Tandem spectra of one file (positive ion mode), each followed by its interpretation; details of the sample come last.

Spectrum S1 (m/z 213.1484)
67.055 73 C5H7+ (C7H14O3 lost)
69.071 23 C5H9+ (C7H12O3 lost)
79.055 29 C6H7+ (C6H14O3 lost)
81.071 100 C6H9+ (C6H12O3 lost)
83.086 22 C6H11+ (C6H10O3 lost)
91.055 20 C7H7+ (C5H14O3 lost)
93.070 61 C7H9+ (C5H12O3 lost)
95.086 26 C7H11+ (C5H10O3 lost)
107.086 34 C8H11+ (C4H10O3 lost)
121.101 17 C9H13+ (C3H8O3 lost)
133.101 20 C10H13+ (C2H8O3 lost)
135.117 16 C10H15+ (C2H6O3 lost)
149.132 36 C11H17+ (CH2O2 + H2O lost)
159.117 17 C12H15+ (3 H2O lost)
Call: Ion formula C12H21O3+; adduct and structure open. (p = 1.00). Energy setting: 27.5.
Chance of each structure for C12H22O4 [M+H-H2O]+: Dodecanedioic acid, O=C(O)CCCCCCCCCCC(=O)O: 13% | something else: 87%

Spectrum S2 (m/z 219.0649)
115.054 20 C9H7+ (C3H4O4 lost)
129.070 10 C10H9+ (C2H2O4 lost)
131.085 14 C10H11+ (C2O4 lost)
143.049 9 C10H7O+ (C2H4O3 lost)
159.044 18 C10H7O2+ (C2H4O2 lost)
159.080 12
160.052 56 C10H8O2+•
174.067 22 C11H10O2+•
175.075 100 C11H11O2+ (CO2 lost)
187.039 15 C11H7O3+ (CH4O lost)
189.091 39
201.053 22
201.091 17
219.066 11 C12H11O4+ (precursor)
Call: C12H11O4+; most likely C12H10O4 as [M+H]+. No structure assigned. (p = 0.94). Energy setting: 27.5.

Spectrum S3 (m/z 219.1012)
129.070 17 C10H9+ (C3H6O3 lost)
131.085 29 C10H11+ (C3H4O3 lost)
141.070 19 C11H9+ (C2H6O3 lost)
157.065 20 C11H9O+ (C2H6O2 lost)
159.080 27 C11H11O+ (C2H4O2 lost)
169.064 11 C12H9O+ (CH6O2 lost)
174.067 48 C11H10O2+•
175.075 18 C11H11O2+ (C2H4O lost)
176.070 13
186.068 11 C12H10O2+•
189.091 84 C12H13O2+ (CH2O lost)
191.070 9 C11H11O3+ (C2H4 lost)
201.091 37 C13H13O2+ (H2O lost)
219.101 100 C13H15O3+ (precursor)
Call: Ion formula C13H15O3+; adduct and structure open. (p = 1.00). Energy setting: 27.5.

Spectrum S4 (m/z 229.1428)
57.034 18 C3H5O+ (C9H16O3 lost)
59.050 4
67.055 63 C5H7+ (C7H14O4 lost)
81.070 9 C6H9+ (C6H12O4 lost)
83.086 8 C6H11+ (C6H10O4 lost)
109.101 100 C8H13+ (C4H8O4 lost)
113.964 7
119.086 7 C9H11+ (C3H10O4 lost)
137.096 7 C9H13O+ (C3H8O3 lost)
164.984 34
173.117 19 C9H17O3+ (C3H4O lost)
188.000 13
188.093 9
229.143 31 C12H21O4+ (precursor)
Call: C12H21O4+; most likely C12H20O4 as [M+H]+. No structure assigned. (p = 0.94). Energy setting: 27.5.

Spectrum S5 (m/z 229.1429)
57.034 15 C3H5O+ (C9H16O3 lost)
67.055 73 C5H7+ (C7H14O4 lost)
81.034 7 C5H5O+ (C7H16O3 lost)
81.070 11 C6H9+ (C6H12O4 lost)
83.086 13 C6H11+ (C6H10O4 lost)
91.054 7 C7H7+ (C5H14O4 lost)
95.086 12 C7H11+ (C5H10O4 lost)
109.101 100 C8H13+ (C4H8O4 lost)
119.085 10 C9H11+ (C3H10O4 lost)
173.117 17 C9H17O3+ (C3H4O lost)
193.122 6 C12H17O2+ (2 H2O lost)
211.132 7
212.065 42
229.142 39 C12H21O4+ (precursor)
Call: C12H21O4+; most likely C12H20O4 as [M+H]+. No structure assigned. (p = 0.93). Energy setting: 27.5.

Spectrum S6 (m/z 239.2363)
57.071 100 C4H9+ (C12H22O lost)
67.055 30 C5H7+ (C11H24O lost)
69.071 16 C5H9+ (C11H22O lost)
71.086 65 C5H11+ (C11H20O lost)
81.070 35 C6H9+ (C10H22O lost)
83.086 19 C6H11+ (C10H20O lost)
85.102 31 C6H13+ (C10H18O lost)
95.086 53 C7H11+ (C9H20O lost)
109.101 19 C8H13+ (C8H18O lost)
113.082 17
137.082 27
155.093 25
179.092 42
197.103 24
Call: Ion formula C16H31O+; adduct and structure open. (p = 1.00). Energy setting: 27.5.

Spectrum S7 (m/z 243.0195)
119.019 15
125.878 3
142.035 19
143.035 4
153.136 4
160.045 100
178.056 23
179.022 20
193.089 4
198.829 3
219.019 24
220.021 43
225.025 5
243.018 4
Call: Not annotated. Energy setting: 27.5.

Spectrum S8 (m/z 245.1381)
69.071 15 C5H9+ (C7H12O5 lost)
79.055 25 C6H7+ (C6H14O5 lost)
81.071 17 C6H9+ (C6H12O5 lost)
93.070 32 C7H9+ (C5H12O5 lost)
95.086 15 C7H11+ (C5H10O5 lost)
107.086 16 C8H11+ (C4H10O5 lost)
111.117 13 C8H15+ (C4H6O5 lost)
121.101 100 C9H13+ (C3H8O5 lost)
135.117 28 C10H15+ (C2H6O5 lost)
139.112 46 C9H15O+ (C3H6O4 lost)
145.101 17 C11H13+ (CH8O5 lost)
163.111 33 C11H15O+ (CH6O4 lost)
227.127 22 C12H19O4+ (H2O lost)
245.138 91 C12H21O5+ (precursor)
Call: C12H21O5+; most likely C12H20O5 as [M+H]+. No structure assigned. (p = 0.94). Energy setting: 27.5.
Chance of each structure for C12H20O5 [M+H]+: Pandangolide 1a, CC1CCCCCC(O)C(=O)C(O)CC(=O)O1: 9% | 6-[5-(carboxymethyl)oxolan-2-yl]hexanoic acid, O=C(O)CCCCCC1CCC(CC(=O)O)O1: 5% | O=C(O)CCCCCCCC1OC(=O)CC1O: 3% | something else: 83%

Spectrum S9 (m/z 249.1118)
129.070 15 C10H9+ (C4H8O4 lost)
131.085 20 C10H11+ (C4H6O4 lost)
145.065 5 C10H9O+ (C4H8O3 lost)
157.064 8 C11H9O+ (C3H8O3 lost)
159.080 38 C11H11O+ (C3H6O3 lost)
161.096 10 C11H13O+ (C3H4O3 lost)
170.073 7 C12H10O+•
171.080 7 C12H11O+ (C2H6O3 lost)
187.075 24 C12H11O2+ (C2H6O2 lost)
189.091 12 C12H13O2+ (C2H4O2 lost)
203.070 7 C12H11O3+ (C2H6O lost)
204.078 15 C12H12O3+•
231.101 8 C14H15O3+ (H2O lost)
249.112 100 C14H17O4+ (precursor)
Call: Ion formula C14H17O4+; adduct and structure open. (p = 1.00). Energy setting: 27.5.

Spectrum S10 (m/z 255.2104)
69.071 7 C5H9+ (C14H18 lost)
81.071 10 C6H9+ (C13H18 lost)
95.086 9 C7H11+ (C12H16 lost)
105.070 9 C8H9+ (C11H18 lost)
109.101 9 C8H13+ (C11H14 lost)
143.086 7 C11H11+ (C8H16 lost)
145.101 11 C11H13+ (C8H14 lost)
147.117 12 C11H15+ (C8H12 lost)
159.117 10 C12H15+ (C7H12 lost)
171.117 9 C13H15+ (C6H12 lost)
173.132 10 C13H17+ (C6H10 lost)
185.132 8 C14H17+ (C5H10 lost)
199.148 22 C15H19+ (C4H8 lost)
255.210 100 C19H27+ (precursor)
Call: Ion formula C19H27+; adduct and structure open. (p = 1.00). Energy setting: 27.5.

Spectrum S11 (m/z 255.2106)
81.071 35 C6H9+ (C13H18 lost)
95.086 20 C7H11+ (C12H16 lost)
105.070 23 C8H9+ (C11H18 lost)
107.086 10 C8H11+ (C11H16 lost)
109.102 17 C8H13+ (C11H14 lost)
119.086 13 C9H11+ (C10H16 lost)
123.117 14 C9H15+ (C10H12 lost)
133.101 16 C10H13+ (C9H14 lost)
145.101 14 C11H13+ (C8H14 lost)
147.117 18 C11H15+ (C8H12 lost)
159.117 16 C12H15+ (C7H12 lost)
161.133 11 C12H17+ (C7H10 lost)
199.148 13 C15H19+ (C4H8 lost)
255.210 100 C19H27+ (precursor)
Call: Ion formula C19H27+; adduct and structure open. (p = 1.00). Energy setting: 27.5.

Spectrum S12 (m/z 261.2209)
67.055 23 C5H7+ (C13H22O lost)
79.055 24 C6H7+ (C12H22O lost)
81.070 31 C6H9+ (C12H20O lost)
93.070 41 C7H9+ (C11H20O lost)
95.086 27 C7H11+ (C11H18O lost)
107.086 34 C8H11+ (C10H18O lost)
119.086 11 C9H11+ (C9H18O lost)
121.101 32 C9H13+ (C9H16O lost)
133.101 12 C10H13+ (C8H16O lost)
135.117 31 C10H15+ (C8H14O lost)
149.133 28 C11H17+ (C7H12O lost)
163.148 22 C12H19+ (C6H10O lost)
243.210 31 C18H27+ (H2O lost)
261.221 100 C18H29O+ (precursor)
Call: Ion formula C18H29O+; adduct and structure open. (p = 1.00). Energy setting: 27.5.

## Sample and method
Organism listed for the study: Oryza sativa
Mass spectrometer: Q Exactive
Data set: Reference metabolome of Oryza sativa, several tissues, redundant spectra removed
